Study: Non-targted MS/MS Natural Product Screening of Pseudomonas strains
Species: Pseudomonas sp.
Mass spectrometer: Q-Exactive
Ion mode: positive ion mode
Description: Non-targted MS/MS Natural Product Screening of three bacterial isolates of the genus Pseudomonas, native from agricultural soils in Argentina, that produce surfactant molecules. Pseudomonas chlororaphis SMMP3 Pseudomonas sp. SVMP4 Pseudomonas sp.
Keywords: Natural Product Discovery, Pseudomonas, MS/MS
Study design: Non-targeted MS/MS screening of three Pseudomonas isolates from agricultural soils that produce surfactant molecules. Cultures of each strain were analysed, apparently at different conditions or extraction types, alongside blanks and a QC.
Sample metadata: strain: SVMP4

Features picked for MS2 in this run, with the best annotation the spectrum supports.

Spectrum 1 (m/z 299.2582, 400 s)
pic 81.0706 intensité 0.965 C6H9+ / pic 83.0862 intensité 0.730 C6H11+ / pic 85.1019 intensité 0.310 C6H13+ / pic 95.0861 intensité 1.000 C7H11+ / pic 97.1017 intensité 0.748 C7H13+ /
pic 107.0861 intensité 0.295 C8H11+ / pic 109.1016 intensité 0.664 C8H13+ / pic 111.1174 intensité 0.365 C8H15+ / pic 119.0858 intensité 0.249 C9H11+ / pic 123.1169 intensité 0.519 C9H15+ /
pic 133.1012 intensité 0.323 C10H13+ / pic 141.1280 intensité 0.399 C9H17O+ / pic 155.1430 intensité 0.451 C10H19O+ / pic 175.1484 intensité 0.285 / pic 245.2265 intensité 0.410 C18H29+ loss of 3 H2O /
pic 253.2536 intensité 0.246 / pic 263.2372 intensité 0.398 C18H31O+ loss of 2 H2O / pic 281.2474 intensité 0.239 C18H33O2+ loss of H2O
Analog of FA 18:2; mass difference +18.0106, +H2O. Ion formula C18H35O3+. Most simply water added: a hydrated form, or a less dehydrated ion of the same compound, position undetermined. Treat the relationship as a lead only.

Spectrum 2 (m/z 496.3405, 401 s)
pic 86.0971 intensité 0.179 C5H12N+ / pic 104.1075 intensité 0.801 C5H14NO+ / pic 124.9999 intensité 0.075 C2H6O4P+ / pic 184.0736 intensité 1.000 C5H15NO4P+ / pic 478.3277 intensité 0.087 /
pic 496.3405 intensité 0.226 C24H51NO7P+ precursor
lysophosphatidylcholine; LPC 16:0; C24H50NO7P; [M+H]+.

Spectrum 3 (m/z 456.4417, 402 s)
pic 81.0706 intensité 0.011 / pic 88.0763 intensité 0.100 C4H10NO+ / pic 95.0864 intensité 0.018 / pic 102.0919 intensité 0.078 C5H12NO+ / pic 171.0143 intensité 0.017 /
pic 197.0663 intensité 0.010 / pic 200.2011 intensité 0.466 C12H26NO+ / pic 218.2121 intensité 0.025 C12H28NO2+ / pic 227.2006 intensité 0.310 C14H27O2+ / pic 228.2324 intensité 0.100 C14H30NO+ /
pic 255.2321 intensité 0.089 C16H31O2+ / pic 256.2635 intensité 0.313 C16H34NO+ / pic 274.2751 intensité 0.017 / pic 283.2632 intensité 0.420 C18H35O2+ / pic 456.4414 intensité 1.000 C28H58NO3+ precursor
Tentative composition C28H58NO3+.

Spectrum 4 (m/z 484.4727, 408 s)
pic 85.1017 intensité 0.015 / pic 88.0762 intensité 0.107 C4H10NO+ / pic 95.0859 intensité 0.015 / pic 102.0918 intensité 0.088 C5H12NO+ / pic 200.2007 intensité 0.028 C12H26NO+ /
pic 227.2007 intensité 0.027 C14H27O2+ / pic 228.2322 intensité 0.620 C14H30NO+ / pic 246.2428 intensité 0.033 C14H32NO2+ / pic 255.2318 intensité 0.226 C16H31O2+ / pic 256.2634 intensité 0.233 C16H34NO+ /
pic 274.2734 intensité 0.014 / pic 283.2630 intensité 0.590 C18H35O2+ / pic 284.2951 intensité 0.029 C18H38NO+ / pic 311.2935 intensité 0.021 / pic 484.4724 intensité 1.000 C30H62NO3+ precursor
Tentative composition C30H62NO3+.

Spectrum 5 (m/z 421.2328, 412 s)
pic 141.0886 intensité 0.019 C6H14NaO2+ / pic 146.9818 intensité 0.363 C2H5NaO4P+ / pic 203.0444 intensité 0.076 C6H13NaO4P+ / pic 221.0549 intensité 0.125 C6H15NaO5P+ / pic 321.1439 intensité 0.319 C12H27NaO6P+ /
pic 421.2328 intensité 1.000 C18H39NaO7P+ precursor
Likely formula C18H39O7P ([M+Na]+, ion C18H39NaO7P+). Class: Organic phosphoric acids and derivatives.
Structure candidates for C18H39O7P [M+Na]+, most likely first: Tri(butoxyethyl)phosphate, CCCCOCCOP(=O)(OCCOCCCC)OCCOCCCC: 0.17; not listed: 0.83
